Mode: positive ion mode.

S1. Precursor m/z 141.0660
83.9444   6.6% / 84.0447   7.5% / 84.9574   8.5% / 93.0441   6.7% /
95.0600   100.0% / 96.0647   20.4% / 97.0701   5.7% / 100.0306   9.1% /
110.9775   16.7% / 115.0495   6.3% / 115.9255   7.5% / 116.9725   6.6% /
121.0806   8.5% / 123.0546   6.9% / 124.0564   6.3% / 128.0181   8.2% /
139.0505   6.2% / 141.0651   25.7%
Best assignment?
C6H9N2O2+; most likely C6H8N2O2 as [M+H]+. No structure assigned. RT = 0.3 min.
Ranked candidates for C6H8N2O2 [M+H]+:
Methylimidazoleacetic acid, Cn1cnc(CC(=O)O)c1, p=0.34
5-amino-4-methylidene-2,3-dihydropyrrole-2-carboxylic acid, C=C1CC(C(=O)O)N=C1N, p=0.03
something else, p=0.63

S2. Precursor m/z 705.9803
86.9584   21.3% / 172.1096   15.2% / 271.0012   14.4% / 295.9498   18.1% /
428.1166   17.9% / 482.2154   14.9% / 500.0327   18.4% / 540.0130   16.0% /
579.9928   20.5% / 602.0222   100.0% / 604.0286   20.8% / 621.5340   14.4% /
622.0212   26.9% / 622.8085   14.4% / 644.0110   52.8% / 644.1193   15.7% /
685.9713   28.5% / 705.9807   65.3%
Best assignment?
Best formula C19H22FNO20S2 as [M+K]+; not identified further. RT = 1.2 min

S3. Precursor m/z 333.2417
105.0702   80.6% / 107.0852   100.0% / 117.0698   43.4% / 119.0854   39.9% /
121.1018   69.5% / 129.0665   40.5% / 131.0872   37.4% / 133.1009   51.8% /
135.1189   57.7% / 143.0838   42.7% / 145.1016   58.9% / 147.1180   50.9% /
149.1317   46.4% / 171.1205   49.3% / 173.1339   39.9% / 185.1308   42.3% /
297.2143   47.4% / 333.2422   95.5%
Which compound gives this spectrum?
Composition C21H33O3+; not identified further. Class: Steroids and steroid derivatives. RT = 4.8 min.
Ranked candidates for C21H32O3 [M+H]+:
5beta-dihydrodeoxycorticosterone, CC12CCC(=O)CC1CCC1C2CCC2(C)C(C(=O)CO)CCC12, p=0.07
Alfaxalone, CC(=O)C1CCC2C3CCC4CC(O)CCC4(C)C3C(=O)CC12C, p=0.06
17alpha-hydroxypregnenolone, CC(=O)C1(O)CCC2C3CC=C4CC(O)CCC4(C)C3CCC21C, p=0.03
something else, p=0.84

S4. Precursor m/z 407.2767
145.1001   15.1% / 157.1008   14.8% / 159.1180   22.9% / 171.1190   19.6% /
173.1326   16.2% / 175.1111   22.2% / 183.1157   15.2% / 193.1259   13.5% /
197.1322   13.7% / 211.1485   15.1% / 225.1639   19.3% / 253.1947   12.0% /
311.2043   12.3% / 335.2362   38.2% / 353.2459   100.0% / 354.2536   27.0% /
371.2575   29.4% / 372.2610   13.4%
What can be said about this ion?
Composition C24H39O5+; not identified further. Class: Steroids and steroid derivatives. RT = 4.8 min

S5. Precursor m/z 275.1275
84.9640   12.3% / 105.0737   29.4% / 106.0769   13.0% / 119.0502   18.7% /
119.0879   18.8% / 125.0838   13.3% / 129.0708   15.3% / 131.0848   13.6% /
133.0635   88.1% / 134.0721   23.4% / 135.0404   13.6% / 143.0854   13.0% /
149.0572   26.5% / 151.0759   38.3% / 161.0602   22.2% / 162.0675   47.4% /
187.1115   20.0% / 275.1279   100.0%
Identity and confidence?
Composition C16H19O4+; not identified further. RT = 5.0 min

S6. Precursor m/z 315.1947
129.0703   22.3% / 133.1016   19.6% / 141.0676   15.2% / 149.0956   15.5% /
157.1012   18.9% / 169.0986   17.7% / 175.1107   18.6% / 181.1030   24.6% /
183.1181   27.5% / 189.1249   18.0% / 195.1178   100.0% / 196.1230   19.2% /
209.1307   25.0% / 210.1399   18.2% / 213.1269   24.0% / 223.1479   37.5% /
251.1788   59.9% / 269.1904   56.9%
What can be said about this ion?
Composition C20H27O3+; not identified further. RT = 5.1 min

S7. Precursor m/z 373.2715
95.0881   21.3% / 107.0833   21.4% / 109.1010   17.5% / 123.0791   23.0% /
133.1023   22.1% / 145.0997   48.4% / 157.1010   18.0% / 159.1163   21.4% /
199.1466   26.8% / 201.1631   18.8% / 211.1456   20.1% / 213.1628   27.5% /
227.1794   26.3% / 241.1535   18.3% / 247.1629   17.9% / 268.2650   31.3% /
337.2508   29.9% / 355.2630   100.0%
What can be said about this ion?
[M+H-2H2O]+ of C24H40O5: cholic acid, CC(CCC(=O)O)C1CCC2C3C(O)CC4CC(O)CCC4(C)C3CC(O)C12C, or an isomer much like it. Class: Steroids and steroid derivatives. RT = 6.0 min.
Ranked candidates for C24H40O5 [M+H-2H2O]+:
cholic acid, CC(CCC(=O)O)C1CCC2C3C(O)CC4CC(O)CCC4(C)C3CC(O)C12C, p=0.20
CC(CCC(=O)O)C1CC2C3C(O)CC4CC(O)CCC4(C)C3CC(O)C2(C)C1, p=0.05
Cygnocholic acid, CC(CCC(=O)O)C1CC(O)C2C3C(O)CC4CC(O)CCC4(C)C3CCC12C, p=0.04
3a,7a,14a-(OH)3-5b-cholanic acid, CC(CCC(=O)O)C1CCC2(O)C3C(O)CC4CC(O)CCC4(C)C3CCC12C, p=0.04
CC(CCC(=O)O)C1CCC2C3CCC4(O)CC(O)CCC4(C)C3CC(O)C12C, p=0.04
something else, p=0.63

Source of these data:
Listed for the study as a whole: Homo sapiens, Rattus norvegicus
Acquired on: maXis
Preparation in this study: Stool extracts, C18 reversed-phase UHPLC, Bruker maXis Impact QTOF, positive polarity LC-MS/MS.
Material: stool
Method: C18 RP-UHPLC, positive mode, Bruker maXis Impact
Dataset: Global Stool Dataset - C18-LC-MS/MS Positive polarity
